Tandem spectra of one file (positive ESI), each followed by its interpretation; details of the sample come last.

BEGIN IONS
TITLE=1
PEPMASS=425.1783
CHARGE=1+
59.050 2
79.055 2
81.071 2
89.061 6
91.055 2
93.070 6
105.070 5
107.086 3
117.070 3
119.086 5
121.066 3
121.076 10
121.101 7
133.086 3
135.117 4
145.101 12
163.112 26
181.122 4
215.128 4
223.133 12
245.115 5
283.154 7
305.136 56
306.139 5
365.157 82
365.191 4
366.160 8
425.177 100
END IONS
C19H30NaO9+; most likely C19H30O9 as [M+Na]+. No structure assigned. Retention time: 259 s.
Candidates for C19H30O9 [M+Na]+, with the chance of each: CCC(OC(C)=O)C(C)C1OC(OC(C)=O)(C(=O)OC)CC(OC(C)=O)C1C: 0.07 | CC(=O)OCC(OC(C)=O)C(OC(C)=O)C1OC(C)(C)CC(OC(C)=O)C1C: 0.05 | CCC(OC(C)=O)C(OC(C)=O)C1OC(C)(C(=O)OC)CC(OC(C)=O)C1C: 0.04 | CCC(OC(C)=O)C(OC(C)=O)C1OC(OC(C)=O)(C(=O)OC)CC(C)C1C: 0.04 | other: 0.80
Assigned peaks: 89.061 C4H9O2+ | 93.070 C7H9+ | 105.070 C8H9+ | 119.086 C9H11+ | 121.101 C9H13+ | 135.117 C10H15+ | 145.101 C11H13+ | 163.112 C11H15O+ | 181.122 C11H17O2+ | 215.128 C11H19O4+ | 223.133 C13H19O3+ | 245.115 C13H18NaO3+ | 283.154 C15H23O5+ | 305.136 C15H22NaO5+ | 365.157 C17H26NaO7+ (loss of C2H4O2) | 425.177 C19H30NaO9+ precursor

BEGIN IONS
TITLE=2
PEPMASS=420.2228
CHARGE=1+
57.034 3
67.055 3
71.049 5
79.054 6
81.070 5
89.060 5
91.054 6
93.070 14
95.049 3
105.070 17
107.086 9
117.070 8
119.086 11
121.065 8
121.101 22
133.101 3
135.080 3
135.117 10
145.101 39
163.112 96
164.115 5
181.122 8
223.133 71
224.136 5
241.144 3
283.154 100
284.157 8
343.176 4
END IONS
C19H34NO9+; most likely C19H30O9 as [M+NH4]+. No structure assigned. Retention time: 260 s.
Candidates for C19H30O9 [M+NH4]+, with the chance of each: CC(=O)OCC(OC(C)=O)C(OC(C)=O)C1OC(C)(C)CC(OC(C)=O)C1C: 0.07 | CCC(OC(C)=O)C(C)C1OC(OC(C)=O)(C(=O)OC)CC(OC(C)=O)C1C: 0.03 | other: 0.90
Assigned peaks: 71.049 C4H7O+ | 79.054 C6H7+ | 81.070 C6H9+ | 89.060 C4H9O2+ | 91.054 C7H7+ | 93.070 C7H9+ | 105.070 C8H9+ | 107.086 C8H11+ | 117.070 C9H9+ | 119.086 C9H11+ | 121.065 C8H9O+ | 121.101 C9H13+ | 135.117 C10H15+ | 145.101 C11H13+ | 163.112 C11H15O+ | 181.122 C11H17O2+ | 223.133 C13H19O3+ | 283.154 C15H23O5+ | 343.176 C17H27O7+ (loss of C2H7NO2)

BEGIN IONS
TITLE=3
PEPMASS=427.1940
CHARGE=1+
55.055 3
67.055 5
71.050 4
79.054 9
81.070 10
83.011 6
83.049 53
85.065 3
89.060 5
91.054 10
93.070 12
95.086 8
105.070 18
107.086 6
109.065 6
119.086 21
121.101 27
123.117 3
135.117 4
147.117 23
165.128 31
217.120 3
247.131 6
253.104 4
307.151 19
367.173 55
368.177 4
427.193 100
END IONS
C19H32NaO9+; most likely C19H32O9 as [M+Na]+. No structure assigned. Retention time: 263 s.
Assigned peaks: 55.055 C4H7+ | 67.055 C5H7+ | 71.050 C4H7O+ | 79.054 C6H7+ | 81.070 C6H9+ | 83.011 C2H4NaO2+ | 83.049 C5H7O+ | 85.065 C5H9O+ | 89.060 C4H9O2+ | 91.054 C7H7+ | 93.070 C7H9+ | 95.086 C7H11+ | 105.070 C8H9+ | 107.086 C8H11+ | 109.065 C7H9O+ | 119.086 C9H11+ | 121.101 C9H13+ | 123.117 C9H15+ | 135.117 C10H15+ | 147.117 C11H15+ | 165.128 C11H17O+ | 217.120 C12H18NaO2+ | 247.131 C13H20NaO3+ | 253.104 C11H18NaO5+ | 307.151 C15H24NaO5+ | 367.173 C17H28NaO7+ (loss of C2H4O2) | 427.193 C19H32NaO9+ precursor

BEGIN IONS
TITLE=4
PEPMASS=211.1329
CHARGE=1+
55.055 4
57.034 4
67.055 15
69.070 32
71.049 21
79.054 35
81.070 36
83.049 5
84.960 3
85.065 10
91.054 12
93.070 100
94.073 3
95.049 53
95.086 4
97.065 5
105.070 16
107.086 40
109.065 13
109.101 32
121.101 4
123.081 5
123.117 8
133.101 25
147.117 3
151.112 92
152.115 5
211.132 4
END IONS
Composition C12H19O3+; not identified further. Retention time: 264 s.
Assigned peaks: 67.055 C5H7+ | 69.070 C5H9+ | 71.049 C4H7O+ | 79.054 C6H7+ | 81.070 C6H9+ | 83.049 C5H7O+ | 85.065 C5H9O+ | 91.054 C7H7+ | 93.070 C7H9+ | 95.049 C6H7O+ | 95.086 C7H11+ | 97.065 C6H9O+ | 105.070 C8H9+ | 107.086 C8H11+ | 109.065 C7H9O+ | 109.101 C8H13+ | 123.081 C8H11O+ (loss of C4H8O2) | 123.117 C9H15+ (loss of C3H4O3) | 151.112 C10H15O+ (loss of C2H4O2) | 211.132 C12H19O3+ precursor

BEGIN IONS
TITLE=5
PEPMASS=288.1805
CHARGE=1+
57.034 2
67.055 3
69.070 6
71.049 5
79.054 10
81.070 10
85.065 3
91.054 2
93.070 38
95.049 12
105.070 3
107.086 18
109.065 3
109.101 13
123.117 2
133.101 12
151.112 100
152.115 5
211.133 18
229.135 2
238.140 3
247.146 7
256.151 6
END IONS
C14H26NO5+; most likely C14H22O5 as [M+NH4]+. No structure assigned. Retention time: 264 s.
Assigned peaks: 69.070 C5H9+ | 71.049 C4H7O+ | 79.054 C6H7+ | 81.070 C6H9+ | 93.070 C7H9+ | 95.049 C6H7O+ | 107.086 C8H11+ | 109.101 C8H13+ | 151.112 C10H15O+ | 211.133 C12H19O3+ (loss of C2H7NO2)

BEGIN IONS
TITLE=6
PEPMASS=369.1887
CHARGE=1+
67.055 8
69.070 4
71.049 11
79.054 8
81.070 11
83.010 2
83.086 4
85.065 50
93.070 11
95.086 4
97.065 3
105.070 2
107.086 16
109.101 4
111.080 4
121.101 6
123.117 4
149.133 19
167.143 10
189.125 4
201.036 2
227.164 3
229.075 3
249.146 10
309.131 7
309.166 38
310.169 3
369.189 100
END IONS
C17H30NaO7+; most likely C17H30O7 as [M+Na]+. No structure assigned. Retention time: 267 s.
Assigned peaks: 67.055 C5H7+ | 69.070 C5H9+ | 71.049 C4H7O+ | 79.054 C6H7+ | 81.070 C6H9+ | 83.086 C6H11+ | 85.065 C5H9O+ | 93.070 C7H9+ | 95.086 C7H11+ | 97.065 C6H9O+ | 107.086 C8H11+ | 109.101 C8H13+ | 111.080 C7H11O+ | 121.101 C9H13+ | 123.117 C9H15+ | 149.133 C11H17+ | 167.143 C11H19O+ | 189.125 C11H18NaO+ | 227.164 C13H23O3+ | 249.146 C13H22NaO3+ | 309.131 C14H22NaO6+ (loss of C3H8O) | 369.189 C17H30NaO7+ precursor

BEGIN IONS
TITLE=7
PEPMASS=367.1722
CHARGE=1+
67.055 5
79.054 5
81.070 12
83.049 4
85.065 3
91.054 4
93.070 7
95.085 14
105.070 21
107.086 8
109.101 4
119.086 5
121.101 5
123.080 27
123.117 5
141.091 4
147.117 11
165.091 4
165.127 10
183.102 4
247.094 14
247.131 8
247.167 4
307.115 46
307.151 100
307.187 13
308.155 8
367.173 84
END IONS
C17H28NaO7+; most likely C17H28O7 as [M+Na]+. No structure assigned. Retention time: 270 s.
Assigned peaks: 67.055 C5H7+ | 79.054 C6H7+ | 81.070 C6H9+ | 93.070 C7H9+ | 95.085 C7H11+ | 105.070 C8H9+ | 107.086 C8H11+ | 119.086 C9H11+ | 121.101 C9H13+ | 123.080 C8H11O+ | 123.117 C9H15+ | 147.117 C11H15+ | 165.091 C10H13O2+ | 165.127 C11H17O+ | 247.094 C12H16NaO4+ | 247.131 C13H20NaO3+ | 247.167 C14H24NaO2+ | 307.115 C14H20NaO6+ (loss of C3H8O) | 307.151 C15H24NaO5+ (loss of C2H4O2) | 367.173 C17H28NaO7+ precursor

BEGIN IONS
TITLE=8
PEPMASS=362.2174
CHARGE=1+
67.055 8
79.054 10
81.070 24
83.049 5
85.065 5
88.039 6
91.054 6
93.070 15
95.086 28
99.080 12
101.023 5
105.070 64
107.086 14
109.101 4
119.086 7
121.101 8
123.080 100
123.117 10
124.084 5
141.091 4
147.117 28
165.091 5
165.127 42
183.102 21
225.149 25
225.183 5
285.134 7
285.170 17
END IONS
C17H32NO7+; most likely C17H28O7 as [M+NH4]+. No structure assigned. Class: Carboxylic acids and derivatives. Retention time: 270 s.
Assigned peaks: 67.055 C5H7+ | 79.054 C6H7+ | 81.070 C6H9+ | 83.049 C5H7O+ | 85.065 C5H9O+ | 91.054 C7H7+ | 93.070 C7H9+ | 95.086 C7H11+ | 99.080 C6H11O+ | 101.023 C4H5O3+ | 105.070 C8H9+ | 107.086 C8H11+ | 109.101 C8H13+ | 119.086 C9H11+ | 121.101 C9H13+ | 123.080 C8H11O+ | 123.117 C9H15+ | 141.091 C8H13O2+ | 147.117 C11H15+ | 165.091 C10H13O2+ | 165.127 C11H17O+ | 183.102 C10H15O3+ | 225.149 C13H21O3+ | 285.134 C14H21O6+ (loss of C3H11NO) | 285.170 C15H25O5+ (loss of C2H7NO2)

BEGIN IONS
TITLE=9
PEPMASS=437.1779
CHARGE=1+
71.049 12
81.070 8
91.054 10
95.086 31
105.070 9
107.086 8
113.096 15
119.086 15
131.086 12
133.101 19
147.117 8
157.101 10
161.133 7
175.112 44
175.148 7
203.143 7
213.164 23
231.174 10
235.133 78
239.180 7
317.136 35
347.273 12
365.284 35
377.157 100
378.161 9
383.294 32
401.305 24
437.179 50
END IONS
C20H30NaO9+; most likely C20H30O9 as [M+Na]+. No structure assigned. Retention time: 271 s.
Candidates for C20H30O9 [M+Na]+, with the chance of each: CC(=O)OC(C)CC(CC(CC1CC2CC(CC(=O)O2)O1)OC(C)=O)OC(C)=O (in silico): 0.10 | C=C(CCOC(C)=O)CC1CC(OC(C)=O)C(OC(C)=O)C(CCOC(C)=O)O1: 0.08 | other: 0.82
Assigned peaks: 71.049 C4H7O+ | 81.070 C6H9+ | 91.054 C7H7+ | 95.086 C7H11+ | 105.070 C8H9+ | 107.086 C8H11+ | 113.096 C7H13O+ | 119.086 C9H11+ | 131.086 C10H11+ | 147.117 C11H15+ | 157.101 C12H13+ | 161.133 C12H17+ | 175.112 C12H15O+ | 175.148 C13H19+ | 203.143 C14H19O+ | 213.164 C16H21+ | 231.174 C16H23O+ | 235.133 C14H19O3+ | 239.180 C18H23+ | 317.136 C16H22NaO5+ | 377.157 C18H26NaO7+ (loss of C2H4O2) | 437.179 C20H30NaO9+ precursor

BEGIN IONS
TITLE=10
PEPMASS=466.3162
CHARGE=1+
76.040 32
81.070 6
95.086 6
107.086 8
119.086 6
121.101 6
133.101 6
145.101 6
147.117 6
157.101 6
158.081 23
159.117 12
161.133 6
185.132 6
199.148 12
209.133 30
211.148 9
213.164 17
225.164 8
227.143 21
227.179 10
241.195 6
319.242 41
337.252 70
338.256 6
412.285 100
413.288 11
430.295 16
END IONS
C26H43NO6, seen as [M+H]+. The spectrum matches glycocholic acid, C1C(O)CCC2(C)C1CC(O)C1C2CC(O)C2(C)C(C(C)CCC(O)=NCC(=O)O)CCC12 (MSI level 2). Retention time: 271 s.
Assigned peaks: 76.040 C2H6NO2+ | 81.070 C6H9+ | 95.086 C7H11+ | 107.086 C8H11+ | 119.086 C9H11+ | 121.101 C9H13+ | 145.101 C11H13+ | 147.117 C11H15+ | 157.101 C12H13+ | 158.081 C7H12NO3+ (*C(C)CCC(O)=NCC(=O)O) | 159.117 C12H15+ | 161.133 C12H17+ | 185.132 C14H17+ | 199.148 C15H19+ | 209.133 C16H17+ | 211.148 C16H19+ | 213.164 C16H21+ | 225.164 C17H21+ | 227.143 C16H19O+ | 227.179 C17H23+ | 241.195 C18H25+ | 319.242 C24H31+ | 337.252 C24H33O+ | 412.285 C26H38NO3+ (loss of 3 H2O) | 430.295 C26H40NO4+ (loss of 2 H2O)

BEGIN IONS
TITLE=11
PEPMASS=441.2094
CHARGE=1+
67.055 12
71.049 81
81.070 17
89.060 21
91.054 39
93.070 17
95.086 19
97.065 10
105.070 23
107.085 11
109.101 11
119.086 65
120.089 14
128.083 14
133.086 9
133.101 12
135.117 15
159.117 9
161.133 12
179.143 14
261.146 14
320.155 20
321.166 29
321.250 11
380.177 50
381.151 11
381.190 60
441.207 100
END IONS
C20H34NaO9+; most likely C20H34O9 as [M+Na]+. No structure assigned. Class: Carboxylic acids and derivatives. Retention time: 272 s.
Assigned peaks: 67.055 C5H7+ | 71.049 C4H7O+ | 81.070 C6H9+ | 89.060 C4H9O2+ | 91.054 C7H7+ | 93.070 C7H9+ | 95.086 C7H11+ | 97.065 C6H9O+ | 105.070 C8H9+ | 107.085 C8H11+ | 109.101 C8H13+ | 119.086 C9H11+ | 135.117 C10H15+ | 159.117 C12H15+ | 161.133 C12H17+ | 179.143 C12H19O+ | 261.146 C14H22NaO3+ | 321.166 C16H26NaO5+ | 381.151 C17H26NaO8+ (loss of C3H8O) | 381.190 C20H29O7+ (loss of H5NaO2) | 441.207 C20H34NaO9+ precursor

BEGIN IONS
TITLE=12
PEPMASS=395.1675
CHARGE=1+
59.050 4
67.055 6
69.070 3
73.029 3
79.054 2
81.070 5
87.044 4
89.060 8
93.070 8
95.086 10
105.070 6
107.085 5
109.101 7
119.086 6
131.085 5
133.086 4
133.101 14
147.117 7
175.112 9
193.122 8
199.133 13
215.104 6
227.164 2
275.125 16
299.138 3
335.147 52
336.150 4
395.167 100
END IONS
C18H28NaO8+; most likely C18H28O8 as [M+Na]+. No structure assigned. Retention time: 272 s.
Candidates for C18H28O8 [M+Na]+, with the chance of each: CC(=O)OC(C)CC(CC(CC1CCCC(=O)O1)OC(C)=O)OC(C)=O (in silico): 0.06 | CC(=O)OC(C)C(OC(C)=O)C(OC(C)=O)C1(C)OC(=O)CCC1(C)C: 0.04 | other: 0.90
Assigned peaks: 59.050 C3H7O+ | 67.055 C5H7+ | 69.070 C5H9+ | 73.029 C3H5O2+ | 79.054 C6H7+ | 81.070 C6H9+ | 87.044 C4H7O2+ | 89.060 C4H9O2+ | 93.070 C7H9+ | 95.086 C7H11+ | 105.070 C8H9+ | 107.085 C8H11+ | 109.101 C8H13+ | 119.086 C9H11+ | 131.085 C10H11+ | 147.117 C11H15+ | 175.112 C12H15O+ | 193.122 C12H17O2+ | 199.133 C11H19O3+ | 215.104 C12H16NaO2+ | 227.164 C13H23O3+ | 275.125 C14H20NaO4+ | 335.147 C16H24NaO6+ (loss of C2H4O2) | 395.167 C18H28NaO8+ precursor

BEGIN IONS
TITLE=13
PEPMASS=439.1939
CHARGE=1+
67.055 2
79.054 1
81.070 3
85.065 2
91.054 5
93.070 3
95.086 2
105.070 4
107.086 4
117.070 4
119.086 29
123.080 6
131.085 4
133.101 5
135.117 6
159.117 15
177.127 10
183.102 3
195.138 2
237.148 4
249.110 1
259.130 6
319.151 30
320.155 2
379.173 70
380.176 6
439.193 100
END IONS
C20H32NaO9+; most likely C20H32O9 as [M+Na]+. No structure assigned. Retention time: 273 s.
Assigned peaks: 81.070 C6H9+ | 91.054 C7H7+ | 93.070 C7H9+ | 105.070 C8H9+ | 107.086 C8H11+ | 117.070 C9H9+ | 119.086 C9H11+ | 123.080 C8H11O+ | 131.085 C10H11+ | 135.117 C10H15+ | 159.117 C12H15+ | 177.127 C12H17O+ | 183.102 C10H15O3+ | 237.148 C14H21O3+ | 259.130 C14H20NaO3+ | 319.151 C16H24NaO5+ | 379.173 C18H28NaO7+ (loss of C2H4O2) | 439.193 C20H32NaO9+ precursor

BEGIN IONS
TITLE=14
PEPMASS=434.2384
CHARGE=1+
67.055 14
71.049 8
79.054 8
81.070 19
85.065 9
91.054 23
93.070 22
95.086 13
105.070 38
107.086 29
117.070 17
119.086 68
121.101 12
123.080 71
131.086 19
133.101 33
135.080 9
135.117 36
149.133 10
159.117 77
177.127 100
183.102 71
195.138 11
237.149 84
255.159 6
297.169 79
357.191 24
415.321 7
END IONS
C20H36NO9+; most likely C20H32O9 as [M+NH4]+. No structure assigned. Class: Carboxylic acids and derivatives. Retention time: 274 s.
Assigned peaks: 67.055 C5H7+ | 71.049 C4H7O+ | 79.054 C6H7+ | 81.070 C6H9+ | 85.065 C5H9O+ | 91.054 C7H7+ | 93.070 C7H9+ | 95.086 C7H11+ | 105.070 C8H9+ | 107.086 C8H11+ | 117.070 C9H9+ | 119.086 C9H11+ | 121.101 C9H13+ | 123.080 C8H11O+ | 131.086 C10H11+ | 135.080 C9H11O+ | 135.117 C10H15+ | 149.133 C11H17+ | 159.117 C12H15+ | 177.127 C12H17O+ | 183.102 C10H15O3+ | 195.138 C12H19O2+ | 237.149 C14H21O3+ | 255.159 C14H23O4+ | 297.169 C16H25O5+ | 357.191 C18H29O7+ (loss of C2H7NO2)

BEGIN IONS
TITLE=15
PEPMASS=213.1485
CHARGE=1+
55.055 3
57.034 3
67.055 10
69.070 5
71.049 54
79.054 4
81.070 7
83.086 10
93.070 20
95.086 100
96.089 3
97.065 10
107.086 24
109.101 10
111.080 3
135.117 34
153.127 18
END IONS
Composition C12H21O3+; not identified further. Retention time: 274 s.
Assigned peaks: 67.055 C5H7+ | 69.070 C5H9+ | 71.049 C4H7O+ | 81.070 C6H9+ | 83.086 C6H11+ | 93.070 C7H9+ | 95.086 C7H11+ | 97.065 C6H9O+ | 107.086 C8H11+ | 109.101 C8H13+ | 135.117 C10H15+ (loss of C2H6O3) | 153.127 C10H17O+ (loss of C2H4O2)

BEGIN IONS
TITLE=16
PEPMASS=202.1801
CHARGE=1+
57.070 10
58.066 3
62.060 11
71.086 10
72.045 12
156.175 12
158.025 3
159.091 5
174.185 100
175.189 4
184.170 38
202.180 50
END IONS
C11H24NO2+; most likely C11H23NO2 as [M+H]+. No structure assigned. Class: Carboxylic acids and derivatives. Retention time: 276 s.
Candidates for C11H23NO2 [M+H]+, with the chance of each: CCCCCCCCN(C=O)CCO (in silico): 0.19 | other: 0.81
Assigned peaks: 57.070 C4H9+ | 62.060 C2H8NO+ | 71.086 C5H11+ | 72.045 C3H6NO+ | 156.175 C10H22N+ (loss of CH2O2) | 174.185 C10H24NO+ (loss of CO) | 184.170 C11H22NO+ (loss of H2O) | 202.180 C11H24NO2+ precursor

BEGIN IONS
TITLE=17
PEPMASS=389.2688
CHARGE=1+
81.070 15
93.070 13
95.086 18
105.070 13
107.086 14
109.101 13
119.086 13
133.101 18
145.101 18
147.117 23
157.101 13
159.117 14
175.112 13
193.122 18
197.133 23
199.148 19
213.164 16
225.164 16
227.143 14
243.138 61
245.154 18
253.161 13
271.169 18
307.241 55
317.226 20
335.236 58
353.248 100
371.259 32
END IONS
Composition C24H37O4+; not identified further. Retention time: 278 s.
Assigned peaks: 81.070 C6H9+ | 93.070 C7H9+ | 95.086 C7H11+ | 105.070 C8H9+ | 107.086 C8H11+ | 109.101 C8H13+ | 119.086 C9H11+ | 145.101 C11H13+ | 147.117 C11H15+ | 157.101 C12H13+ | 159.117 C12H15+ | 175.112 C12H15O+ | 193.122 C12H17O2+ | 197.133 C15H17+ | 199.148 C15H19+ | 213.164 C16H21+ | 225.164 C17H21+ | 227.143 C16H19O+ | 243.138 C16H19O2+ | 245.154 C16H21O2+ | 271.169 C18H23O2+ | 307.241 C23H31+ (loss of CH6O4) | 317.226 C24H29+ (loss of H8O4) | 335.236 C24H31O+ (loss of 3 H2O) | 353.248 C24H33O2+ (loss of 2 H2O) | 371.259 C24H35O3+ (loss of H2O)

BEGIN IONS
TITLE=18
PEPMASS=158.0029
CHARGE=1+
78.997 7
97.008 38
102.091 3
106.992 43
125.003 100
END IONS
No annotation. Retention time: 279 s.

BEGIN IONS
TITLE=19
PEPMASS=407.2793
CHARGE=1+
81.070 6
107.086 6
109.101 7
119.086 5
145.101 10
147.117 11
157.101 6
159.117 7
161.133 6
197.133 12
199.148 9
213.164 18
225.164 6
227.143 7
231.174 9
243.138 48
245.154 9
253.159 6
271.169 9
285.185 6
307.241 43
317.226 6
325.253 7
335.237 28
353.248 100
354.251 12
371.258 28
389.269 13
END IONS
3-alpha-7-beta-12-keto, C24H38O5, [M+H]+, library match (level 2). SMILES CC(CCC(=O)O)C1CCC2C3C(O)CC4CC(O)CCC4(C)C3CC(=O)C12C Isomers are not excluded. Retention time: 280 s.
Assigned peaks: 81.070 C6H9+ | 107.086 C8H11+ | 109.101 C8H13+ | 119.086 C9H11+ | 145.101 C11H13+ | 147.117 C11H15+ | 157.101 C12H13+ | 159.117 C12H15+ | 161.133 C12H17+ | 197.133 C15H17+ | 199.148 C15H19+ | 213.164 C16H21+ | 231.174 C16H23O+ | 245.154 C16H21O2+ | 307.241 C23H31+ | 317.226 C24H29+ (loss of H10O5) | 325.253 C23H33O+ (loss of CH6O4) | 335.237 C24H31O+ (loss of H8O4) | 353.248 C24H33O2+ (loss of 3 H2O) | 371.258 C24H35O3+ (loss of 2 H2O) | 389.269 C24H37O4+ (loss of H2O)

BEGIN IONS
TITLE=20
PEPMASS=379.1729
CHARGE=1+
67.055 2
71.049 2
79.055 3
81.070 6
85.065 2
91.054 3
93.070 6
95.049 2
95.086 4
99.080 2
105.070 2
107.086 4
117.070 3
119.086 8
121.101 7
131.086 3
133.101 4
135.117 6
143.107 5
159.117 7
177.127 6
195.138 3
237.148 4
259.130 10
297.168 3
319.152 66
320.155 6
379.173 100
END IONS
C18H28NaO7+; most likely C18H28O7 as [M+Na]+. No structure assigned. Retention time: 282 s.
Assigned peaks: 81.070 C6H9+ | 91.054 C7H7+ | 93.070 C7H9+ | 95.086 C7H11+ | 107.086 C8H11+ | 117.070 C9H9+ | 119.086 C9H11+ | 121.101 C9H13+ | 131.086 C10H11+ | 135.117 C10H15+ | 143.107 C8H15O2+ | 159.117 C12H15+ | 177.127 C12H17O+ | 237.148 C14H21O3+ | 259.130 C14H20NaO3+ | 297.168 C14H26NaO5+ (loss of C4H2O2) | 319.152 C16H24NaO5+ (loss of C2H4O2) | 379.173 C18H28NaO7+ precursor

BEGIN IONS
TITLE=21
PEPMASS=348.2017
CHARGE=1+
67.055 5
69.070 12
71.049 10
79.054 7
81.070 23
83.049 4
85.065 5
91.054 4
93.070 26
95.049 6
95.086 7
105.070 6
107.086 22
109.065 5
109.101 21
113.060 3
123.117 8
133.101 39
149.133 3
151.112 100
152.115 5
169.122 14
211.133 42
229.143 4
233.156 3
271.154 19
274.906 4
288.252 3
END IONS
C16H30NO7+; most likely C16H26O7 as [M+NH4]+. No structure assigned. Retention time: 282 s.
Assigned peaks: 67.055 C5H7+ | 69.070 C5H9+ | 71.049 C4H7O+ | 79.054 C6H7+ | 81.070 C6H9+ | 83.049 C5H7O+ | 85.065 C5H9O+ | 91.054 C7H7+ | 93.070 C7H9+ | 95.049 C6H7O+ | 95.086 C7H11+ | 105.070 C8H9+ | 107.086 C8H11+ | 109.065 C7H9O+ | 109.101 C8H13+ | 123.117 C9H15+ | 151.112 C10H15O+ | 169.122 C10H17O2+ | 211.133 C12H19O3+ | 271.154 C14H23O5+ (loss of C2H7NO2)

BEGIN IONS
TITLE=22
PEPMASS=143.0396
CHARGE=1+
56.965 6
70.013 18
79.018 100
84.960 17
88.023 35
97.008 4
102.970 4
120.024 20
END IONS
No annotation. Retention time: 283 s.

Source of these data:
Source: Homo sapiens
MS platform: Q Exactive
Study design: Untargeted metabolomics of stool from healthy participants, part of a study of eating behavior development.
Sample metadata: clinical group: healthy; extract: ethanol-water (9:1); method: C18 RP-UHPLC, Q Exactive, positive mode; material: stool
Title: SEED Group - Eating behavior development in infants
Keywords: Metabolomics
Accession: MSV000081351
